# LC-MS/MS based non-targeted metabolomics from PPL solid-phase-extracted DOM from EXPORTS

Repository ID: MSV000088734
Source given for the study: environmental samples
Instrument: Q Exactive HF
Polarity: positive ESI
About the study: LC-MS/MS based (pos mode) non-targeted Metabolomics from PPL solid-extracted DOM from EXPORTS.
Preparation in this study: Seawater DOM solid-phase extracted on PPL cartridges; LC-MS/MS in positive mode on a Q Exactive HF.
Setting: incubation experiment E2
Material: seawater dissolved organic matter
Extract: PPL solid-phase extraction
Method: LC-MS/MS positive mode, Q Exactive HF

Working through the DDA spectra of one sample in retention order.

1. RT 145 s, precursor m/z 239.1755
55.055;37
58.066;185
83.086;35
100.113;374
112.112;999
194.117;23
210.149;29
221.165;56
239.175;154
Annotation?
Composition C13H23N2O2+; not identified further.
Annotated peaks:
  58.066: C3H8N+ (loss of C10H15NO2)
  100.113: C6H14N+ (loss of C7H9NO2)
  112.112: C7H14N+ (loss of C6H9NO2)
  221.165: C13H21N2O+ (loss of H2O)
  239.175: C13H23N2O2+ (precursor)

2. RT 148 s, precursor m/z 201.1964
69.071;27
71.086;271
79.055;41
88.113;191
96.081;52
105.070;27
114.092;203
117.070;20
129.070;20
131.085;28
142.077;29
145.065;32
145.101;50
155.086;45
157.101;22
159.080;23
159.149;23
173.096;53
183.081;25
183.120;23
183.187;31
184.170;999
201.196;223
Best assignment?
C11H25N2O+; most likely C11H24N2O as [M+H]+. No structure assigned.
Candidates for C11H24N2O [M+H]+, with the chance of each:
  6-amino-N-(2-methylbutyl)hexanamide, CCC(C)CNC(=O)CCCCCN 23%
  6-amino-N-(3-methylbutyl)hexanamide, CC(C)CCNC(=O)CCCCCN 8%
  something else 69%
Annotated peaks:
  71.086: C5H11+ (loss of C6H14N2O)
  79.055: C6H7+ (loss of C5H18N2O)
  88.113: C5H14N+ (loss of C6H11NO)
  96.081: C6H10N+ (loss of C5H15NO)
  114.092: C6H12NO+ (loss of C5H13N)
  184.170: C11H22NO+ (loss of NH3)
  201.196: C11H25N2O+ (precursor)

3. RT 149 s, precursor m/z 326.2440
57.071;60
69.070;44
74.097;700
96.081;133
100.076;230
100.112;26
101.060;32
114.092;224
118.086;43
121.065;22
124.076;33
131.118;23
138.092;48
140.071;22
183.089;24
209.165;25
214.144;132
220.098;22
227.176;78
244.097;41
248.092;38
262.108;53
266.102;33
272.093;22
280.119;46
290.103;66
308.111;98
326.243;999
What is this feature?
Composition C17H32N3O3+; not identified further.
Annotated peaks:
  57.071: C4H9+
  69.070: C5H9+
  74.097: C4H12N+
  96.081: C6H10N+
  100.076: C5H10NO+
  101.060: C5H9O2+
  114.092: C6H12NO+
  118.086: C5H12NO2+
  124.076: C7H10NO+
  138.092: C8H12NO+ (loss of C9H20N2O2)
  214.144: C11H20NO3+ (loss of C6H12N2)
  227.176: C12H23N2O2+ (loss of C5H9NO)
  326.243: C17H32N3O3+ (precursor)

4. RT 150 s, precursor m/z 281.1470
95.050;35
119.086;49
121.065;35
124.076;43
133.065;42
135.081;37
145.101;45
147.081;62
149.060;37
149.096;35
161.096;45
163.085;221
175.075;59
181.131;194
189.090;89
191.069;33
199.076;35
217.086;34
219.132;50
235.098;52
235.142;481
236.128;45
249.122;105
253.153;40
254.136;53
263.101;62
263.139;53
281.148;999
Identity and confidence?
C12H22N2NaO4+; most likely C12H22N2O4 as [M+Na]+. No structure assigned. This ion alone may not settle the call.
Annotated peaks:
  95.050: C6H7O+ (loss of C6H15N2NaO3)
  119.086: C9H11+ (loss of C3H11N2NaO4)
  121.065: C8H9O+ (loss of C4H13N2NaO3)
  124.076: C7H10NO+ (loss of C5H12NNaO3)
  133.065: C9H9O+ (loss of C3H13N2NaO3)
  135.081: C9H11O+ (loss of C3H11N2NaO3)
  145.101: C11H13+ (loss of CH9N2NaO4)
  147.081: C10H11O+ (loss of C2H11N2NaO3)
  149.060: C9H9O2+ (loss of C3H13N2NaO2)
  149.096: C10H13O+ (loss of C2H9N2NaO3)
  161.096: C11H13O+ (loss of CH9N2NaO3)
  163.085: C7H12N2NaO+ (loss of C5H10O3)
  175.075: C11H11O2+ (loss of CH11N2NaO2)
  181.131: C8H18N2NaO+ (loss of C4H4O3)
  191.069: C9H12NaO3+ (loss of C3H10N2O)
  235.142: C11H20N2NaO2+ (loss of CH2O2)
  249.122: C11H18N2NaO3+ (loss of CH4O)
  253.153: C11H22N2NaO3+ (loss of CO)
  254.136: C11H21NNaO4+ (loss of HCN)
  281.148: C12H22N2NaO4+ (precursor)

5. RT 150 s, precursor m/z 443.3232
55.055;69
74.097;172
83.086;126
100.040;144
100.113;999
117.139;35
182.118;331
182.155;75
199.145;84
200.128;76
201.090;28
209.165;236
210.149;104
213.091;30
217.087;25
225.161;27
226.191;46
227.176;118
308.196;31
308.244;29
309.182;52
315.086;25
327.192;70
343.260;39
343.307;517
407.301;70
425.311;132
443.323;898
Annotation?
C22H43N4O5+; most likely C22H42N4O5 as [M+H]+. No structure assigned. Likely class: Fatty Acyls.
Candidates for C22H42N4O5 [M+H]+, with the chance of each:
  NCCCCCCNC(=O)CCCCC(=O)NCCCCCCNC(=O)CCC(=O)O (in silico) 15%
  something else 85%
Annotated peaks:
  55.055: C4H7+
  74.097: C4H12N+
  83.086: C6H11+
  100.040: C4H6NO2+
  100.113: C6H14N+
  182.118: C10H16NO2+
  182.155: C11H20NO+
  199.145: C10H19N2O2+
  200.128: C10H18NO3+
  209.165: C12H21N2O+
  210.149: C12H20NO2+
  226.191: C12H24N3O+
  227.176: C12H23N2O2+
  327.192: C16H27N2O5+ (loss of C6H16N2)
  343.307: C18H39N4O2+ (loss of C4H4O3)
  443.323: C22H43N4O5+ (precursor)
